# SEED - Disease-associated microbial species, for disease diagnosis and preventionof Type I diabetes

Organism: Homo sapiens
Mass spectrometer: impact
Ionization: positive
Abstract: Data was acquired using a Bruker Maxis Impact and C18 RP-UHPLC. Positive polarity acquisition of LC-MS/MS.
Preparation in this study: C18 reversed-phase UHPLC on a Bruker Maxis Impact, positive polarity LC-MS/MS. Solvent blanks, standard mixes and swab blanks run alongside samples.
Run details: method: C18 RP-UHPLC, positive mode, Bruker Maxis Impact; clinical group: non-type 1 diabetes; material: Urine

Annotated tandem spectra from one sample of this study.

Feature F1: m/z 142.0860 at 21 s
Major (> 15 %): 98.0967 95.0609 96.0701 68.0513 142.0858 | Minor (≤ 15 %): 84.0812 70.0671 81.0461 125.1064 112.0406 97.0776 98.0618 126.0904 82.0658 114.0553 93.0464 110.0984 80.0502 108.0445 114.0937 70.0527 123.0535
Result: Composition C7H12NO2+; not identified further. May be an in-source fragment.
Peak formulas, by exact mass: 142.0858: precursor; 114.0553: C5H8NO2+; 98.0967: C6H12N+; 84.0812: C5H10N+; 82.0658: C5H8N+

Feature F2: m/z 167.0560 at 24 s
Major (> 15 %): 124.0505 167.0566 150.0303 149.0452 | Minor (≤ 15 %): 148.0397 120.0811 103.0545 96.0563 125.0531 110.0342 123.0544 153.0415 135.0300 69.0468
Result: C6H7N4O2+; most likely C6H6N4O2 as [M+H]+. No structure assigned.
Peak formulas, by exact mass: 167.0566: precursor; 150.0303: C6H4N3O2+; 149.0452: C6H5N4O+; 124.0505: C5H6N3O+; 96.0563: C4H6N3+
Structure candidates for C6H6N4O2 [M+H]+, most likely first: 7-methylxanthine, Cn1cnc2nc(O)nc(O)c21 (0.12); Cn1c(O)nc(O)c2ncnc1-2 (in silico) (0.05); not listed (0.83)

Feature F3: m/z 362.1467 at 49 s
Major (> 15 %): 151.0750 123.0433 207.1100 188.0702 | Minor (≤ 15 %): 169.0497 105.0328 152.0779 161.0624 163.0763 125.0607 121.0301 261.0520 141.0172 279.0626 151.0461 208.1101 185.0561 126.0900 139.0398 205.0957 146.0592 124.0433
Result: Unassigned.

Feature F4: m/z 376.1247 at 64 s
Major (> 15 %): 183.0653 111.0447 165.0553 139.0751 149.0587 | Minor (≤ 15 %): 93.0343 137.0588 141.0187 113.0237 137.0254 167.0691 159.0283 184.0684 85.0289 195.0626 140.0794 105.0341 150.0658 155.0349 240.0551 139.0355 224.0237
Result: C15H22NO10+; most likely C15H18O10 as [M+NH4]+. No structure assigned.
Peak formulas, by exact mass: 183.0653: C9H11O4+; 165.0553: C9H9O3+; 159.0283: C6H7O5+; 149.0587: C9H9O2+; 141.0187: C6H5O4+; 139.0751: C8H11O2+; 137.0588: C8H9O2+; 113.0237: C5H5O3+; 111.0447: C6H7O2+; 93.0343: C6H5O+

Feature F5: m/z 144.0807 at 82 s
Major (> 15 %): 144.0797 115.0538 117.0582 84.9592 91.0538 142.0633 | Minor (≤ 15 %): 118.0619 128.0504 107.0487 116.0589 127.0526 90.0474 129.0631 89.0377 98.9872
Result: Composition C10H10N+; not identified further. Class: Indoles and derivatives.
Peak formulas, by exact mass: 144.0797: precursor; 128.0504: C9H6N+; 117.0582: C8H7N+•; 115.0538: C9H7+; 91.0538: C7H7+; 90.0474: C7H6+•; 89.0377: C7H5+

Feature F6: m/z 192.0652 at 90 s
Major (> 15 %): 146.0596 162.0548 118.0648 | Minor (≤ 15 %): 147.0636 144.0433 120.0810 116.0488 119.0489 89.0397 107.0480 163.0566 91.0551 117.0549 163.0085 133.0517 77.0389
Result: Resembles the [M+H]+ spectrum of 1-oxo-1,2-dihydroisoquinoline-3-carboxylic acid (O=C(O)c1cc2ccccc2c(=O)[nH]1, m/z 190.0499); the precursor differs by +H2. That gives C10H9NO3 ([M+H]+). The formula is firmer than the structure.
Peak formulas, by exact mass: 162.0548: C9H8NO2+; 146.0596: C9H8NO+; 120.0810: C8H10N+; 119.0489: C8H7O+; 118.0648: C8H8N+; 116.0488: C8H6N+; 91.0551: C7H7+

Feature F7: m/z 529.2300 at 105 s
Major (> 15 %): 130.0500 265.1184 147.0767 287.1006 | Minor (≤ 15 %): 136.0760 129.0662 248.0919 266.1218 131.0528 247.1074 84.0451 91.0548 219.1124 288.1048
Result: Composition C26H33N4O8+; not identified further. Class: Carboxylic acids and derivatives.
Peak formulas, by exact mass: 287.1006: C12H17NO7+•; 265.1184: C13H17N2O4+; 248.0919: C13H14NO4+; 247.1074: C13H15N2O3+; 147.0767: C5H11N2O3+; 136.0760: C8H10NO+; 130.0500: C5H8NO3+; 129.0662: C5H9N2O2+; 84.0451: C4H6NO+

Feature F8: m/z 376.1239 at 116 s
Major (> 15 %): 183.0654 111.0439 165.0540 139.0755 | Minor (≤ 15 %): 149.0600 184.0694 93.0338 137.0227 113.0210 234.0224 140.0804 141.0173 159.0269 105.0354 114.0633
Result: C15H22NO10+; most likely C15H18O10 as [M+NH4]+. No structure assigned.
Peak formulas, by exact mass: 183.0654: C9H11O4+; 165.0540: C9H9O3+; 149.0600: C9H9O2+; 139.0755: C8H11O2+; 137.0227: C7H5O3+; 111.0439: C6H7O2+; 93.0338: C6H5O+

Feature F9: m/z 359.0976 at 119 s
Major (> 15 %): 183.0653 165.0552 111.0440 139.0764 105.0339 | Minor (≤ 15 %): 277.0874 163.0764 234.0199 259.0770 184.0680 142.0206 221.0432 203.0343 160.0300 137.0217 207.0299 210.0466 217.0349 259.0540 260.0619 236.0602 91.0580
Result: Composition C15H19O10+; not identified further. Another ion of the same compound would help confirm this.
Peak formulas, by exact mass: 221.0432: C11H9O5+; 217.0349: C8H9O7+; 207.0299: C10H7O5+; 183.0653: C9H11O4+; 165.0552: C9H9O3+; 111.0440: C6H7O2+; 105.0339: C7H5O+

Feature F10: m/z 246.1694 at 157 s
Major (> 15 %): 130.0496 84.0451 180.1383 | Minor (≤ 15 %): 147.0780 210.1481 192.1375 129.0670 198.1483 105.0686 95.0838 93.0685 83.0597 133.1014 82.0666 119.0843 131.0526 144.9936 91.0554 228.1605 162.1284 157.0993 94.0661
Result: Composition C12H24NO4+; not identified further.
Peak formulas, by exact mass: 228.1605: C12H22NO3+; 210.1481: C12H20NO2+; 198.1483: C11H20NO2+; 192.1375: C12H18NO+; 180.1383: C11H18NO+; 162.1284: C11H16N+; 133.1014: C10H13+; 130.0496: C5H8NO3+; 94.0661: C6H8N+; 84.0451: C4H6NO+

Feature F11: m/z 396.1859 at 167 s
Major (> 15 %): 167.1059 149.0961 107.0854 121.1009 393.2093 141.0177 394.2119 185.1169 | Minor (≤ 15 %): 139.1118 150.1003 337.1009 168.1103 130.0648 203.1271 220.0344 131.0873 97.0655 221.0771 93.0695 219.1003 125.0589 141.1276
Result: C16H30NO10+; most likely C16H26O10 as [M+NH4]+. No structure assigned.
Peak formulas, by exact mass: 219.1003: C13H15O3+; 203.1271: C10H19O4+; 185.1169: C10H17O3+; 167.1059: C10H15O2+; 149.0961: C10H13O+; 141.1276: C9H17O+; 141.0177: C6H5O4+; 139.1118: C9H15O+; 125.0589: C7H9O2+; 121.1009: C9H13+; 107.0854: C8H11+; 97.0655: C6H9O+; 93.0695: C7H9+

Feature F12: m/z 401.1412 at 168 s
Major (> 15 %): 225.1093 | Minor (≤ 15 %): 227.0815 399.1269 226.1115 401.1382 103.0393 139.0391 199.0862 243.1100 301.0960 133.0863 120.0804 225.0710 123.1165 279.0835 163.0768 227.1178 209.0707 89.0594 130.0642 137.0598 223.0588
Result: C16H26NaO10+; most likely C16H26O10 as [M+Na]+. No structure assigned. Another ion of the same compound would help confirm this.
Peak formulas, by exact mass: 401.1382: precursor; 225.1093: C10H18NaO4+; 139.0391: C7H7O3+; 103.0393: C4H7O3+

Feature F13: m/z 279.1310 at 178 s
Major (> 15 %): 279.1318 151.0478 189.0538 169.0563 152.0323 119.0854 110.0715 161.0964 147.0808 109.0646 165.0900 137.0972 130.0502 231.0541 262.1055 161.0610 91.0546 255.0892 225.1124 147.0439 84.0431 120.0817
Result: C12H20N2NaO4+; most likely C12H20N2O4 as [M+Na]+. No structure assigned. Class: Carboxylic acids and derivatives.
Peak formulas, by exact mass: 279.1318: precursor; 262.1055: C12H17NNaO4+; 225.1124: C12H17O4+; 165.0900: C10H13O2+; 161.0964: C11H13O+; 152.0323: C5H7NNaO3+; 151.0478: C5H8N2NaO2+; 147.0808: C10H11O+; 147.0439: C9H7O2+; 130.0502: C5H8NO3+; 120.0817: C8H10N+; 119.0854: C9H11+; 109.0646: C7H9O+; 91.0546: C7H7+
Structure candidates for C12H20N2O4 [M+Na]+, most likely first: C=CCCCCC(=O)NC(CCC(N)=O)C(=O)O (in silico) (0.11); N(2)-[(2E)-3-methylhex-2-enoyl]-glutamine, CCCC(C)=CC(=O)NC(CCC(N)=O)C(=O)O (0.10); not listed (0.79)

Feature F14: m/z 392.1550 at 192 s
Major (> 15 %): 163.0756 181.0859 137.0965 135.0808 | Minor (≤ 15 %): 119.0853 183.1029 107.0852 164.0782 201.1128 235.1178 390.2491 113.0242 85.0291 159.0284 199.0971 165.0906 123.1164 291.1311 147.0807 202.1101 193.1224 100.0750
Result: C16H26NO10+; most likely C16H22O10 as [M+NH4]+. No structure assigned.
Peak formulas, by exact mass: 235.1178: C10H19O6+; 201.1128: C10H17O4+; 199.0971: C10H15O4+; 193.1224: C12H17O2+; 181.0859: C10H13O3+; 165.0906: C10H13O2+; 163.0756: C10H11O2+; 159.0284: C6H7O5+; 147.0807: C10H11O+; 137.0965: C9H13O+; 135.0808: C9H11O+; 123.1164: C9H15+; 119.0853: C9H11+; 113.0242: C5H5O3+; 107.0852: C8H11+; 85.0291: C4H5O2+

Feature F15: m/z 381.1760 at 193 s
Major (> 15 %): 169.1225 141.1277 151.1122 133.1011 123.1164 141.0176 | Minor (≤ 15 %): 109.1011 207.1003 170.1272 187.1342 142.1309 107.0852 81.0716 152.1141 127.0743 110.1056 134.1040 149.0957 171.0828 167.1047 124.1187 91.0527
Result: C16H29O10+; most likely C16H28O10 as [M+H]+. No structure assigned.
Peak formulas, by exact mass: 207.1003: C12H15O3+; 169.1225: C10H17O2+; 151.1122: C10H15O+; 141.1277: C9H17O+; 141.0176: C6H5O4+; 133.1011: C10H13+; 123.1164: C9H15+; 109.1011: C8H13+; 107.0852: C8H11+

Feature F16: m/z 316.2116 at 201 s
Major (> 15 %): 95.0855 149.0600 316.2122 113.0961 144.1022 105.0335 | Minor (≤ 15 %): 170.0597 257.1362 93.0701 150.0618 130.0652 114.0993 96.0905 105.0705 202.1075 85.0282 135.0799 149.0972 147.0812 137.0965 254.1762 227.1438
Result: Composition C16H30NO5+; not identified further.
Peak formulas, by exact mass: 316.2122: precursor; 254.1762: C14H24NO3+; 227.1438: C16H19O+; 202.1075: C9H16NO4+; 149.0600: C9H9O2+; 147.0812: C10H11O+; 144.1022: C7H14NO2+; 137.0965: C9H13O+; 135.0799: C9H11O+; 130.0652: C9H8N+; 113.0961: C7H13O+; 105.0705: C8H9+; 105.0335: C7H5O+; 95.0855: C7H11+; 93.0701: C7H9+; 85.0282: C4H5O2+

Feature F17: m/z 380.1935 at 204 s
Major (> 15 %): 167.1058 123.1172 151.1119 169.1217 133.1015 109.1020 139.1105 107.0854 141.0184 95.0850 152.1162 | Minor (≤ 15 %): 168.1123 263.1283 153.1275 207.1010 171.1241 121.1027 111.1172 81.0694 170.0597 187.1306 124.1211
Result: C16H30NO9+; most likely C16H26O9 as [M+NH4]+. No structure assigned.
Peak formulas, by exact mass: 263.1283: C15H19O4+; 207.1010: C12H15O3+; 170.0597: C11H8NO+; 169.1217: C10H17O2+; 167.1058: C10H15O2+; 153.1275: C10H17O+; 151.1119: C10H15O+; 141.0184: C6H5O4+; 133.1015: C10H13+; 123.1172: C9H15+; 111.1172: C8H15+; 109.1020: C8H13+; 107.0854: C8H11+; 95.0850: C7H11+; 81.0694: C6H9+

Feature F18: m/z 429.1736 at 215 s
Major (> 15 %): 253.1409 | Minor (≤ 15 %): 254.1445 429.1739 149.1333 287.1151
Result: Composition C18H30NaO10+; not identified further.
Peak formulas, by exact mass: 429.1739: precursor; 253.1409: C12H22NaO4+

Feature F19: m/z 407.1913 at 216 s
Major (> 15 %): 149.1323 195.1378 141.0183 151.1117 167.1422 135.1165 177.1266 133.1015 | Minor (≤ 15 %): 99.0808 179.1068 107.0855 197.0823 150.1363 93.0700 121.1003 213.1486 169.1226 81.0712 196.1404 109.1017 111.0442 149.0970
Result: C18H31O10+; most likely C18H30O10 as [M+H]+. No structure assigned.
Peak formulas, by exact mass: 213.1486: C12H21O3+; 195.1378: C12H19O2+; 179.1068: C11H15O2+; 177.1266: C12H17O+; 169.1226: C10H17O2+; 167.1422: C11H19O+; 151.1117: C10H15O+; 149.1323: C11H17+; 149.0970: C10H13O+; 141.0183: C6H5O4+; 135.1165: C10H15+; 133.1015: C10H13+; 121.1003: C9H13+; 111.0442: C6H7O2+; 109.1017: C8H13+; 107.0855: C8H11+; 99.0808: C6H11O+; 93.0700: C7H9+

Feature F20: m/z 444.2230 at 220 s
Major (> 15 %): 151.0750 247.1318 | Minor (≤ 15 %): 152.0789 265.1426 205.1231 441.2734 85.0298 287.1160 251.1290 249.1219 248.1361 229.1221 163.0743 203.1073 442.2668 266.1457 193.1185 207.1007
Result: C21H34NO9+; most likely C21H30O9 as [M+NH4]+. No structure assigned.
Peak formulas, by exact mass: 265.1426: C15H21O4+; 247.1318: C15H19O3+; 151.0750: C9H11O2+
Structure candidates for C21H30O9 [M+NH4]+, most likely first: gamma-CEHC Glc, Cc1c(OC2OC(CO)C(O)C(O)C2O)cc2c(c1C)OC(C)(CCC(=O)O)CC2 (0.37); not listed (0.63)

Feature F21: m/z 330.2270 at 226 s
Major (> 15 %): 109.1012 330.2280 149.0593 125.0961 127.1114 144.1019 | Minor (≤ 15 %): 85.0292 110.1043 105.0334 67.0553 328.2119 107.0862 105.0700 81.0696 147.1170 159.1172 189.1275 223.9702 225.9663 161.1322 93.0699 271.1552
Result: Composition C17H32NO5+; not identified further.
Peak formulas, by exact mass: 330.2280: precursor; 161.1322: C12H17+; 159.1172: C12H15+; 149.0593: C9H9O2+; 147.1170: C11H15+; 144.1019: C7H14NO2+; 127.1114: C8H15O+; 125.0961: C8H13O+; 109.1012: C8H13+; 107.0862: C8H11+; 105.0700: C8H9+; 105.0334: C7H5O+; 93.0699: C7H9+; 85.0292: C4H5O2+; 81.0696: C6H9+

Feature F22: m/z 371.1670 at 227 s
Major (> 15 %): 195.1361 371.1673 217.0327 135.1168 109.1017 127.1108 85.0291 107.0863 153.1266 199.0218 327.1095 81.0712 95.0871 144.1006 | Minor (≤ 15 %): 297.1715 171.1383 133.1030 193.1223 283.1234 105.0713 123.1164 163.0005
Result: C16H28NaO8+; most likely C16H28O8 as [M+Na]+. No structure assigned.
Peak formulas, by exact mass: 371.1673: precursor; 217.0327: C6H10NaO7+; 199.0218: C6H8NaO6+; 195.1361: C10H20NaO2+; 193.1223: C12H17O2+; 171.1383: C10H19O2+; 153.1266: C10H17O+; 135.1168: C10H15+; 127.1108: C8H15O+; 123.1164: C9H15+; 109.1017: C8H13+; 107.0863: C8H11+; 85.0291: C4H5O2+

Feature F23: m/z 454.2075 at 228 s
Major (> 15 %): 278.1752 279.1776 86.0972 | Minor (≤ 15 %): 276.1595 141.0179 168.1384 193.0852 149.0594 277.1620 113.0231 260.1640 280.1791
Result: C22H32NO9+; most likely C22H31NO9 as [M+H]+. No structure assigned. Class: Organooxygen compounds.
Peak formulas, by exact mass: 278.1752: C16H24NO3+; 276.1595: C16H22NO3+; 168.1384: C10H18NO+; 141.0179: C6H5O4+; 86.0972: C5H12N+
Structure candidates for C22H31NO9 [M+H]+, most likely first: O=C(O)C1OC(Oc2cc(CCCCC(=O)N3CCCCC3)ccc2O)C(O)C(O)C1O (in silico) (0.12); O=C(O)C1OC(Oc2ccc(CCCCC(=O)N3CCCCC3)cc2O)C(O)C(O)C1O (in silico) (0.10); not listed (0.78)

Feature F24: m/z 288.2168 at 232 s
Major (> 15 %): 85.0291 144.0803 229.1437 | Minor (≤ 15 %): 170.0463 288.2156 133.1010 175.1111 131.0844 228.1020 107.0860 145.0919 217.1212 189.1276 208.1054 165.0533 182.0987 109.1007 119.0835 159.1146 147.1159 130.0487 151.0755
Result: Composition C15H30NO4+; not identified further. Class: Fatty Acyls.
Peak formulas, by exact mass: 288.2156: precursor; 229.1437: C12H21O4+; 189.1276: C13H17O+; 175.1111: C12H15O+; 151.0755: C9H11O2+; 147.1159: C11H15+; 144.0803: C10H10N+; 133.1010: C10H13+; 109.1007: C8H13+; 107.0860: C8H11+; 85.0291: C4H5O2+

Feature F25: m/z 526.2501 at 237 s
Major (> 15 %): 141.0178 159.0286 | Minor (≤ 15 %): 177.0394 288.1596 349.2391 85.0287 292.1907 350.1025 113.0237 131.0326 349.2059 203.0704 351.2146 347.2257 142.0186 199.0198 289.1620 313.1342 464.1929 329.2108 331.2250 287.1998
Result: C22H40NO13+; most likely C22H36O13 as [M+NH4]+. No structure assigned.
Peak formulas, by exact mass: 351.2146: C20H31O5+; 349.2391: C21H33O4+; 288.1596: C17H22NO3+; 203.0704: C12H11O3+; 177.0394: C6H9O6+; 159.0286: C6H7O5+; 141.0178: C6H5O4+; 113.0237: C5H5O3+; 85.0287: C4H5O2+
